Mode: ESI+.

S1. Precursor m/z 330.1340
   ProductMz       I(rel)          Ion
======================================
    145.0288            9    C9H5O2+
    145.0651            8    C10H9O+
    150.0916           42   C9H12NO+
    158.0964           13   C11H12N+
    163.0390          100    C9H7O3+
    164.0427           10
    312.1233           16 C18H18NO4+ (H2O lost)
Likely formula C18H19NO5 ([M+H]+, ion C18H20NO5+). Estimated probability 0.95. Elutes at 164 s.
Structure candidates for C18H19NO5 [M+H]+, most likely first: 7% CN(CC(O)c1ccc(O)cc1)C(=O)C=Cc1ccc(O)c(O)c1 (in silico) | 6% CC(NC(=O)C=Cc1ccc(O)c(O)c1)C(O)c1ccc(O)cc1 (in silico) | 4% COc1ccc(C(O)CNC(=O)C=Cc2ccc(O)c(O)c2)cc1 (in silico) | 83% something else

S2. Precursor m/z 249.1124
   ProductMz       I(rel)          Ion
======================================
     55.0548            5      C4H7+
     59.0497           17     C3H7O+
     91.8900            8
    129.0706           10     C10H9+
    131.0861            9    C10H11+
    143.0864            6    C11H11+
    159.0806           26 C11H11O+ (C3H6O3 lost)
    161.0966           14 C11H13O+ (C3H4O3 lost)
    169.2184            6
    171.0807           10 C12H11O+ (C2H6O3 lost)
    186.0919            7
    187.0760           19 C12H11O2+ (C2H6O2 lost)
    189.0916           11 C12H13O2+ (C2H4O2 lost)
    204.0786           12 C12H12O3+•
    204.1035            7
    204.1912            6
    231.1013            8 C14H15O3+ (H2O lost)
    249.1123          100 C14H17O4+ (precursor)
Ion formula C14H17O4+; adduct and structure open. Estimated probability 1.00. Elutes at 169 s.

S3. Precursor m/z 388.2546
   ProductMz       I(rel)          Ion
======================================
     70.0655           13
     84.0809            7
     86.0966           36
     89.0598          100    C4H9O2+
    116.0709            9
    128.8460            5
    128.9738            6
    129.1026           11
    133.0863           61   C6H13O3+
    136.0768            5
    165.1761            6
    177.1128           12   C8H17O4+
    211.8396            6
    243.8087            5
    275.0990            6
    371.2278           13 C16H35O9+ (NH3 lost)
    372.2304            7
    379.6991            6
Ion formula C16H38NO9+; adduct and structure open. Likely class: Organooxygen compounds. Estimated probability 0.99. Elutes at 143 s.

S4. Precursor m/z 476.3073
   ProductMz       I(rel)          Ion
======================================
     70.0656            8
     72.0811            7
     86.0965           24
     87.0441            7    C4H7O2+
     89.0598          100    C4H9O2+
     91.8898            7
    133.0814           10
    133.0862           74   C6H13O3+
    136.1360            6
    150.0589            6
    167.1118            6
    168.0489            6
    177.1125           16   C8H17O4+
    193.8586            6
    201.1238            7
    302.9121            6
    329.2093            6
    445.2933            6
Ion formula C20H46NO11+; adduct and structure open. Likely class: Organooxygen compounds. Estimated probability 0.93. Elutes at 155 s.

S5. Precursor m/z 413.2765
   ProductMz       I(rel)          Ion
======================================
     70.0655           73     C4H8N+
     86.0965           22    C5H12N+
     91.8883            5
    116.0709            5  C5H10NO2+
    157.1334           11  C8H17N2O+
    229.1548          100 C11H21N2O3+
    230.1586           10
Likely formula C20H36N4O5 ([M+H]+, ion C20H37N4O5+). Likely class: Polypeptides. Estimated probability 0.98. Elutes at 165 s.

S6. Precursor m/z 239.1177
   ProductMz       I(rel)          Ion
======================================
     80.0497            3     C5H6N+
     89.0598           12
     91.8895            3
     94.0653            4     C6H8N+
    109.0649            2     C7H9O+
    118.0653            8     C8H8N+
    123.0805            3    C8H11O+
    133.0862            4
    146.0604           24 C9H8NO+ (C6H7N lost)
    147.0685           21   C9H9NO+•
    160.0759            5 C10H10NO+ (C5H5N lost)
    195.1232            4
    198.0922            8 C13H12NO+ (C2H3N lost)
    199.0951            3
    211.1235            7 C14H15N2+ (CO lost)
    224.0942            3 C14H12N2O+•
    234.9608            3
    239.1180          100 C15H15N2O+ (precursor)
Ion formula C15H15N2O+; adduct and structure open. Estimated probability 1.00. Elutes at 192 s.

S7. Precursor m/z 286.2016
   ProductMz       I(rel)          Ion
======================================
     60.0812           10    C3H10N+
     85.0285          100    C4H5O2+
    184.1700           28  C11H22NO+
    227.1279           13 C12H19O4+ (C3H9N lost)
    286.2015           52 C15H28NO4+ (precursor)
[M+H]+ of CAR 8:1, C15H27NO4 (rule-based lipid annotation). Elutes at 186 s.

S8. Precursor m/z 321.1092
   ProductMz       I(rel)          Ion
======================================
     70.0291            9    C3H4NO+
     70.0655           26     C4H8N+
     86.0966           13    C5H12N+
     91.8893            5
     98.0603            7    C5H8NO+
    102.0551           37   C4H8NO2+
    120.0812            7    C8H10N+
    137.0607            6    C8H9O2+
    139.0394           31    C7H7O3+
    141.0713            7
    146.0603          100    C9H8NO+
    147.0639            9
    148.0607           11  C5H10NO4+
    158.1500            5
    174.0555           24  C10H8NO2+
    190.0777            5
    243.0769            6 C13H11N2O3+ (C2H6O3 lost)
    276.1588            5
Likely formula C15H16N2O6 ([M+H]+, ion C15H17N2O6+). Likely class: Carboxylic acids and derivatives. Estimated probability 0.93. Elutes at 156 s.
Structure candidates for C15H16N2O6 [M+H]+, most likely first: 33% COC(=O)CC(NC(=O)CC1C(=O)Nc2ccccc21)C(=O)O | 67% something else

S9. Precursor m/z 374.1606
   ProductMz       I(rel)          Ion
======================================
     70.0654            6     C4H8N+
     84.0810           10    C5H10N+
     86.0966           23    C5H12N+
    123.0443           25    C7H7O2+
    150.0917           36   C9H12NO+
    163.0391            7    C9H7O3+
    175.0760           13  C11H11O2+
    177.0550            8   C10H9O3+
    204.1024           22 C12H14NO2+
    205.0501           12   C11H9O4+
    222.0764           10 C11H12NO4+
    222.1127          100 C12H16NO3+
    223.1161           13
    233.1651            9
    234.1130            9 C13H16NO3+
    315.1707            6
    356.1497           12 C20H22NO5+ (H2O lost)
    374.1601           27 C20H24NO6+ (precursor)
Likely formula C20H23NO6 ([M+H]+, ion C20H24NO6+). Estimated probability 0.92. Elutes at 158 s.

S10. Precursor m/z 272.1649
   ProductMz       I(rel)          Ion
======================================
     72.0811            6    C4H10N+
     90.0914           89   C4H12NO+
     91.0947            4
    165.0000            8
    183.0810          100 C13H11O+ (C4H11NO lost)
    184.0843           16
Likely formula C17H21NO2 ([M+H]+, ion C17H22NO2+). Likely class: Benzene and substituted derivatives. Estimated probability 0.95. Elutes at 175 s.
Structure candidates for C17H21NO2 [M+H]+, most likely first: 17% CN(C)CCOC(c1ccccc1)c1ccccc1O (in silico) | 83% something else

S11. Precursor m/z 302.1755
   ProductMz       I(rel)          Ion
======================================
     84.0809           11    C5H10N+
     90.0914           55   C4H12NO+
    130.0867            6  C6H12NO2+
    181.0651            6
    213.0914          100 C14H13O2+ (C4H11NO lost)
    214.0948           14
Likely formula C18H23NO3 ([M+H]+, ion C18H24NO3+). Likely class: Benzene and substituted derivatives. Estimated probability 0.96. Elutes at 177 s.

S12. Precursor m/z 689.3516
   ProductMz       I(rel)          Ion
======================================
     70.0654           58     C4H8N+
     98.0602            5    C5H8NO+
    116.0708            6  C5H10NO2+
    120.0809            5    C8H10N+
    126.0552            5   C6H8NO2+
    153.1023            6  C8H13N2O+
    171.1135            7 C8H15N2O2+
    215.1392           73 C10H19N2O3+
    216.1428            5
    231.1133            9 C13H15N2O2+
    249.1240            8 C13H17N2O3+
    312.1919          100 C15H26N3O4+
    313.1954           18
    413.2411            7 C19H33N4O6+
Likely formula C33H48N6O10 ([M+H]+, ion C33H49N6O10+). Likely class: Polypeptides. Estimated probability 0.97. Elutes at 165 s.
Structure candidates for C33H48N6O10 [M+H]+, most likely first: 21% CC(C)C(NC(=O)C1CCCN1C(=O)C1CCCN1C(=O)C(NC(=O)C(Cc1ccccc1)NC(=O)C(N)CCC(=O)O)C(C)O)C(=O)O (in silico) | 79% something else

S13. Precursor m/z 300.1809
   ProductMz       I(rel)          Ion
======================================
    111.0443           12    C6H7O2+
    123.0807           11    C8H11O+
    135.0808           19    C9H11O+
    159.1168           12    C12H15+
    161.0963           15   C11H13O+
    165.0910           11  C10H13O2+
    175.0757           26
    175.1123           12   C12H15O+
    187.1119           16   C13H15O+
    199.1122           12   C14H15O+
    201.1282           18 C14H17O+ (CH9NO4 lost)
    203.1073           23 C13H15O2+ (C2H11NO3 lost)
    211.1121           12 C15H15O+ (H11NO4 lost)
    217.1225           13 C14H17O2+ (CH9NO3 lost)
    229.1227           13 C15H17O2+ (H9NO3 lost)
    247.1332           51 C15H19O3+ (2 H2O + NH3 lost)
    265.1437          100 C15H21O4+ (H2O + NH3 lost)
    266.1472           20
Likely formula C15H22O5 ([M+NH4]+, ion C15H26NO5+). Estimated probability 0.99. Elutes at 144 s.

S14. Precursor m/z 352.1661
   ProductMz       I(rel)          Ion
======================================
     70.0656            4
     76.0760            5
     91.8888            5
    120.0811           17 C8H10N+ phenylalanine immonium
    130.0655           39 C9H8N+ indolylmethyl (quinolinium)
    132.0810           25    C9H10N+
    144.0811           39   C10H10N+
    145.0847            4
    146.0604           11    C9H8NO+
    154.9987            4
    159.0918          100 C10H11N2+ tryptophan immonium
    160.0951           10
    170.0603           17   C11H8NO+
    193.8307            4
    335.1395           33 C20H19N2O3+ (NH3 lost)
    336.1425           11
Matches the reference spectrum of Trp-Phe. Formula C20H21N3O3, ion [M+H]+, structure NC(Cc1c[nH]c2ccccc12)C(=O)NC(Cc1ccccc1)C(=O)O. No standard was run, so an isomer is possible. Compound class: Carboxylic acids and derivatives. Elutes at 176 s.

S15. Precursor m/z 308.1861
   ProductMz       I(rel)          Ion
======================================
     60.0814            7    C3H10N+
     79.0546            6      C6H7+
     85.0286          100    C4H5O2+
     86.0320            5
     91.8902            4
     93.0701            5      C7H9+
    119.0861            4     C9H11+
    121.1016            7     C9H13+
    123.0443           13    C7H7O2+
    144.1024            5  C7H14NO2+
    147.0807           19   C10H11O+
    165.0912           40  C10H13O2+
    166.0949            5
    249.1124           34 C14H17O4+ (C3H9N lost)
    308.1862           29 C17H26NO4+ (precursor)
Ion formula C17H26NO4+; adduct and structure open. Estimated probability 1.00. Elutes at 190 s.

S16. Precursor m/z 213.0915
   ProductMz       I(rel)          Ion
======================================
     72.0810            1
     88.0758            7
     95.0856            1
     98.0967            1
    100.1122            2
    107.0856            1
    126.1279            1
    141.1389            2
    152.0623            2
    153.0702           17 C12H9+ (C2H4O2 lost)
    154.0736            3
    169.1704            1
    180.0573            2
    181.0651           24 C13H9O+ (CH4O lost)
    182.0688            2
    198.0683            3 C13H10O2+•
    213.0914          100 C14H13O2+ (precursor)
Ion formula C14H13O2+; adduct and structure open. Estimated probability 1.00. Elutes at 174 s.

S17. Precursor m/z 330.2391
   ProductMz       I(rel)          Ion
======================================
     60.0812            8    C3H10N+
     70.0655           16     C4H8N+
     72.0811           67    C4H10N+
     85.0285           26    C4H5O2+
     86.0965          100    C5H12N+
    117.0701            5      C9H9+
    120.0810            5    C8H10N+
    123.0807           24    C8H11O+
    136.0761           62   C8H10NO+
    137.0794           44
    151.0756           20   C9H11O2+
    159.1130            5 C7H15N2O2+
    185.1653           88 C10H21N2O+
    186.1687            8
    213.1600           34 C11H21N2O2+
    217.1543            5 C10H21N2O3+
    231.1702           14 C11H23N2O3+ (C5H9NO lost)
    253.1074            5
Likely formula C16H31N3O4 ([M+H]+, ion C16H32N3O4+). Estimated probability 0.98. Elutes at 141 s.
Structure candidates for C16H31N3O4 [M+H]+, most likely first: 5% Ile-Val-Val, CCC(C)C(N)C(=O)NC(C(=O)NC(C(=O)O)C(C)C)C(C)C | 5% Leu-Val-Val, CC(C)CC(N)C(=O)NC(C(=O)NC(C(=O)O)C(C)C)C(C)C | 90% something else

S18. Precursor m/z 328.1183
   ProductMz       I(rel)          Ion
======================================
     85.0287            5    C4H5O2+
    119.0497            5     C8H7O+
    147.0444          100    C9H7O2+
    148.0478           11
Ion formula C18H18NO5+; adduct and structure open. Estimated probability 1.00. Elutes at 181 s.

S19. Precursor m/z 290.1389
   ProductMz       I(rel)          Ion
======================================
     75.9208            4
     84.0808            5    C5H10N+
    101.0597            5    C5H9O2+
    102.0914            9   C5H12NO+
    123.0443            4    C7H7O2+
    145.1015            5    C11H13+
    147.0444            8    C9H7O2+
    160.0507           10
    161.0602           10   C10H9O2+
    161.0962            5   C11H13O+
    171.0440            7   C11H7O2+
    189.0550          100   C11H9O3+
    190.0585           12
    259.9261            4
    290.1387           53 C16H20NO4+ (precursor)
Ion formula C16H20NO4+; adduct and structure open. Estimated probability 0.99. Elutes at 166 s.

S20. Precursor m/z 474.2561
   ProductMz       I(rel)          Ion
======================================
     70.0656           10     C4H8N+
     72.0811           11    C4H10N+
     84.0812            7    C5H10N+
     86.0965          100    C5H12N+
     87.0555           15   C3H7N2O+
     88.0395            7   C3H6NO2+
     91.8897            7
    132.1025            8  C6H14NO2+
    166.0870            8  C9H12NO2+
    183.1131            7 C9H15N2O2+
    187.1082            8 C8H15N2O3+
    201.1244           16 C9H17N2O3+
    212.0925           11
    229.1182           28 C10H17N2O4+
    246.1458           14 C10H20N3O4+
    315.1656            7
    343.1620           11 C14H23N4O6+
    344.1464           16 C14H22N3O7+
Likely formula C20H35N5O8 ([M+H]+, ion C20H36N5O8+). Estimated probability 0.95. Elutes at 137 s.

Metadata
Source: Homo sapiens
Acquired on: Q Exactive
Preparation in this study: Fecal samples analysed by untargeted LC-MS on a Q Exactive.
Clinical group: inflammatory bowel disease
Material: feces
Study: IBD Stool Samples Metabolomics
